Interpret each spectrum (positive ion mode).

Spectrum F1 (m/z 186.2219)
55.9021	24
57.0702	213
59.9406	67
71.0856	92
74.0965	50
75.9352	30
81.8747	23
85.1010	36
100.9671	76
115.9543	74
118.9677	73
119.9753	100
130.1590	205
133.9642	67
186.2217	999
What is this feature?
Composition C12H28N+; not identified further. Likely class: Organonitrogen compounds. Retention time: 350 s.

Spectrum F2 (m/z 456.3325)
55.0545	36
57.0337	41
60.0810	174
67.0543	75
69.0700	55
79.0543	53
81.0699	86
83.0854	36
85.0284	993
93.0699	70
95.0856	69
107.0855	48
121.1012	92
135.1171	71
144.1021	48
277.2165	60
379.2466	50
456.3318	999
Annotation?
Fragments are those of a acylcarnitine. Mass fits CAR 18:2;O2, C25H45NO6, as [M+H]+. The places of the oxygens and of any double bond are not determined. Retention time: 351 s.

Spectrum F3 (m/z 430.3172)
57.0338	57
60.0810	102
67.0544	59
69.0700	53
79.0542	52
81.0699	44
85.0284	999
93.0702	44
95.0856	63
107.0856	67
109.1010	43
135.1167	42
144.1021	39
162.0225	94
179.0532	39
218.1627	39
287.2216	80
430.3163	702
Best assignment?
Fragments are those of a acylcarnitine. Mass fits CAR 16:1;O2, C23H43NO6, as [M+H]+. Retention time: 354 s.

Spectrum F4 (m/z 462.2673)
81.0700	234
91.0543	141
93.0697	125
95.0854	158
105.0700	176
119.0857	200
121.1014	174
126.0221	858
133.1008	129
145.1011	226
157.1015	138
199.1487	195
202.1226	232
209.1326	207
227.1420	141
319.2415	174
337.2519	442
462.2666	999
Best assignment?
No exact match. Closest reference: Taurolithocholic acid, CC(CCC(=O)NCCS(=O)(=O)O)C1CCC2C3CCC4CC(O)CCC4(C)C3CCC12C ([M+H-H2O]+ 466.2986), shifted by -4.0313 (-H4). Ion formula C26H40NO4S+. Treat the relationship as a lead only. Retention time: 358 s.

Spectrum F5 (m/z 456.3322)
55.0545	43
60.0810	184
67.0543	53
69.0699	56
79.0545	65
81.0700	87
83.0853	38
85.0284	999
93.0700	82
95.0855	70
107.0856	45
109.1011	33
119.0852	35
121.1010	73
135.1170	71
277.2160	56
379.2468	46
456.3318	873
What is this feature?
CAR 18:2;O2, C25H45NO6, [M+H]+; acylcarnitine by its class-specific fragments. Retention time: 358 s.

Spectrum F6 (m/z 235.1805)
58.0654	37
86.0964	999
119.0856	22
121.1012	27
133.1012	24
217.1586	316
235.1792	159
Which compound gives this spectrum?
C14H23N2O+; most likely C14H22N2O as [M+H]+. No structure assigned. Likely class: Benzene and substituted derivatives. Retention time: 359 s.

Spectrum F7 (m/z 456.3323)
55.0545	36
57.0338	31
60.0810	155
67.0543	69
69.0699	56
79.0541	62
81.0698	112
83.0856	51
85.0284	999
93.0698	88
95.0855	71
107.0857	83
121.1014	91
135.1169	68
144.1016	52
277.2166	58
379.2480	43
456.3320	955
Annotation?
Level 3: CAR 18:2;O2 | C25H45NO6 | [M+H]+. Retention time: 362 s.

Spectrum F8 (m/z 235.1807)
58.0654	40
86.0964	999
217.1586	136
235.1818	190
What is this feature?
C14H23N2O+; most likely C14H22N2O as [M+H]+. No structure assigned. Retention time: 362 s.

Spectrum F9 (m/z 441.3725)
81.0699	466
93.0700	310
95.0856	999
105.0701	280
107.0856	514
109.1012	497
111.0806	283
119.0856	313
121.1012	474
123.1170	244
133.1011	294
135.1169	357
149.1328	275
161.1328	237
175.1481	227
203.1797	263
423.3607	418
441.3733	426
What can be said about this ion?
Composition C30H49O2+; not identified further. Likely class: Prenol lipids. Retention time: 364 s.

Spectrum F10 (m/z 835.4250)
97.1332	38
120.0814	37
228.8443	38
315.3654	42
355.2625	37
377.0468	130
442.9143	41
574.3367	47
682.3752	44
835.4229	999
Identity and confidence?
Not annotated. Retention time: 365 s.

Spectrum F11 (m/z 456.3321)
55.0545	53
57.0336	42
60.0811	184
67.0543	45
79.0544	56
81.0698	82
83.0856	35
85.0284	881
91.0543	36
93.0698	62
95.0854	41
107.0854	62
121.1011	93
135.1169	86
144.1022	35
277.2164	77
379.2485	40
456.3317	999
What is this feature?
Level 3: CAR 18:2;O2 | C25H45NO6 | [M+H]+. Retention time: 366 s.

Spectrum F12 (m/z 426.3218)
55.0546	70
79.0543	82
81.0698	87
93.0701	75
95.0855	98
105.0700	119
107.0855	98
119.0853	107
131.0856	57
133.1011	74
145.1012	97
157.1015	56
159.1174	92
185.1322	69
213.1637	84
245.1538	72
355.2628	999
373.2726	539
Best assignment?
[M+NH4]+ of cholic acid (C24H40O5); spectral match. CC(CCC(=O)O)C1CCC2C3C(O)CC4CC(O)CCC4(C)C3CC(O)C12C. Retention time: 369 s.

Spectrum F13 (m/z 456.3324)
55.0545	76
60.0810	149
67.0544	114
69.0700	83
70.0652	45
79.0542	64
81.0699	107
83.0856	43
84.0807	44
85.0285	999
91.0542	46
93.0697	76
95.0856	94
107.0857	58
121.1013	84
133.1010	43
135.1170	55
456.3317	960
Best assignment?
Fragments are those of a acylcarnitine. Mass fits CAR 18:2;O2, C25H45NO6, as [M+H]+. Only the carbons, unsaturation and extra oxygens of the chain are known. Retention time: 370 s.

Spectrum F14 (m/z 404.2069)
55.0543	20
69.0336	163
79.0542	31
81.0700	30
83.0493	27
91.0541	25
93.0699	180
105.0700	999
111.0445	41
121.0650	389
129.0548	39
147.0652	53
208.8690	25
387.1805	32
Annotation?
C22H30NO6+; most likely C22H26O6 as [M+NH4]+. No structure assigned. Retention time: 371 s.
Possible structures for C22H26O6 [M+NH4]+ (probability): Cc1ccc(C2OC3COC(c4ccc(C)cc4)OC3C(C(O)CO)O2)cc1: 0.47; Cc1ccc(C2OCC(C(O)C(O)C3COC(c4ccc(C)cc4)O3)O2)cc1: 0.09; Cc1ccccc1C1OC2COC(c3ccccc3C)OC2C(C(O)CO)O1: 0.04; Cc1ccc(C2OCC(C3OC(c4ccc(C)cc4)OC3C(O)CO)O2)cc1: 0.03; not listed: 0.37

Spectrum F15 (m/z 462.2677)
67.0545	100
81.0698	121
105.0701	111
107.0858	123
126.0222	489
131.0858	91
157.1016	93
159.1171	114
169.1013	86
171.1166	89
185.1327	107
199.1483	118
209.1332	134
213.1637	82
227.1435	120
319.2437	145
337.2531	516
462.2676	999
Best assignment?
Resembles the [M+H-2H2O]+ spectrum of (((7a,12b)-7,12-dihydroxy-24-oxocholan-24-yl)amino)ethanesulfonic acid (CC(CCC(=O)NCCS(=O)(=O)O)C1CCC2C3C(O)CC4CCCCC4(C)C3CC(O)C12C, m/z 464.2829); the precursor differs by -H2. That gives C26H40NO4S+. The scaffold is a hypothesis. Retention time: 375 s.

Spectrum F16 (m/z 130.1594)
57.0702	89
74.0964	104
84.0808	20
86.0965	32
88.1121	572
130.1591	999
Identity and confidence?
Composition C8H20N+; not identified further. Possibly formed in the source. Retention time: 375 s.

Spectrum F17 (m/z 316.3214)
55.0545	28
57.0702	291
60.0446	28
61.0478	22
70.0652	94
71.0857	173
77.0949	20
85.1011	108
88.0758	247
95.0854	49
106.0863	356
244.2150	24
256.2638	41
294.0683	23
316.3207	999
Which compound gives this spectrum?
Composition C19H42NO2+; not identified further. Retention time: 377 s.

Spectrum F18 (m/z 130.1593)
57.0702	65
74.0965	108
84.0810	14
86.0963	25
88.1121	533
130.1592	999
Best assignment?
Composition C8H20N+; not identified further. Likely class: Organonitrogen compounds. Possibly formed in the source. Retention time: 379 s.

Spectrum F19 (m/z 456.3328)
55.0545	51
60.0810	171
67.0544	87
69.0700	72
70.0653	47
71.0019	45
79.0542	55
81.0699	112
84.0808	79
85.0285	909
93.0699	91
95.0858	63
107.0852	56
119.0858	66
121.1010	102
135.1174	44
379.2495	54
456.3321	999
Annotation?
CAR 18:2;O2, C25H45NO6, [M+H]+; acylcarnitine by its class-specific fragments. Retention time: 379 s.

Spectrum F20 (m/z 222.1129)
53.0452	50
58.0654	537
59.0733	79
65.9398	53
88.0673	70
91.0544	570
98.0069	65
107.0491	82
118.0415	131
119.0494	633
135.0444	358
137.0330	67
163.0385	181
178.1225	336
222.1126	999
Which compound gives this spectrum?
Composition C12H16NO3+; not identified further. Retention time: 379 s.

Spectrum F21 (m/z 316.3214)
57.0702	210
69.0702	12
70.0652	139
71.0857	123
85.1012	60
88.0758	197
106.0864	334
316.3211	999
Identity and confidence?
Composition C19H42NO2+; not identified further. Retention time: 381 s.

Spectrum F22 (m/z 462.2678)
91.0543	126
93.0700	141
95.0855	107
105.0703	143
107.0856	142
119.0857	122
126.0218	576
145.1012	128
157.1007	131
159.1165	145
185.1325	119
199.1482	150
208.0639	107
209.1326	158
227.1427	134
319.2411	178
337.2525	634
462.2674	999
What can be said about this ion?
Level 3: related to the [M+H-2H2O]+ ion of (((7a,12b)-7,12-dihydroxy-24-oxocholan-24-yl)amino)ethanesulfonic acid, CC(CCC(=O)NCCS(=O)(=O)O)C1CCC2C3C(O)CC4CCCCC4(C)C3CC(O)C12C, with -H2 (-2.0157 Da). Ion formula C26H40NO4S+. Treat the relationship as a lead only. Retention time: 383 s.

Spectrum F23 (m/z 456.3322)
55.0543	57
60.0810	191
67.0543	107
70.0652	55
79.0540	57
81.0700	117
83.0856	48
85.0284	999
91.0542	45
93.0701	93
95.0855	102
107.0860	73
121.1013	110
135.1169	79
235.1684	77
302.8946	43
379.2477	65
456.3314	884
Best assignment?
CAR 18:2;O2, C25H45NO6, [M+H]+; acylcarnitine by its class-specific fragments. Retention time: 383 s.

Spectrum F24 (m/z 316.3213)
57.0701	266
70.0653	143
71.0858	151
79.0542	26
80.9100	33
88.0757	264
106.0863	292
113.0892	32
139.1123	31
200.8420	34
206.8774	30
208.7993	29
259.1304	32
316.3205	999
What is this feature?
Composition C19H42NO2+; not identified further. Retention time: 384 s.

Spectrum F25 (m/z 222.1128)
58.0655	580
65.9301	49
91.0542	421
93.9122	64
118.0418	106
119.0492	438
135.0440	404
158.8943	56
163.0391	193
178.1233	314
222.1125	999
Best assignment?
Composition C12H16NO3+; not identified further. Retention time: 384 s.

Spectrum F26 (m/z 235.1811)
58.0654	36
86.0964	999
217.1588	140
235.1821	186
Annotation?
C14H23N2O+; most likely C14H22N2O as [M+H]+. No structure assigned. Likely class: Benzene and substituted derivatives. Retention time: 386 s.

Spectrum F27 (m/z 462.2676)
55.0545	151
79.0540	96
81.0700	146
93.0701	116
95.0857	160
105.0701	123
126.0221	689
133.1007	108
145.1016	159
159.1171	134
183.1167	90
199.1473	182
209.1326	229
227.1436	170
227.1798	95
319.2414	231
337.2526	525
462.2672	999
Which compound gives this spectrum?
Ion formula probably C26H40NO4S+. Retention time: 387 s.

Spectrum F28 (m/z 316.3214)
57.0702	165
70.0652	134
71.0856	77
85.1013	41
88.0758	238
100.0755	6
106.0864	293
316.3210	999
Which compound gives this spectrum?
Composition C19H42NO2+; not identified further. Retention time: 387 s.

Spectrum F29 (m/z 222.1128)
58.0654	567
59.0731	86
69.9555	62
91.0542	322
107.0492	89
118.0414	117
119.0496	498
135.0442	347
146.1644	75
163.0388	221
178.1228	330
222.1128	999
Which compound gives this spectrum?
Composition C12H16NO3+; not identified further. Retention time: 388 s.

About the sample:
Organism or sample type: Mus musculus
Mass spectrometer: Q Exactive
Material: feces
Strain: C57BL/6J
Method: Q Exactive
Title: Hyperglycemic Gut Antibiotic Resilience
Accession: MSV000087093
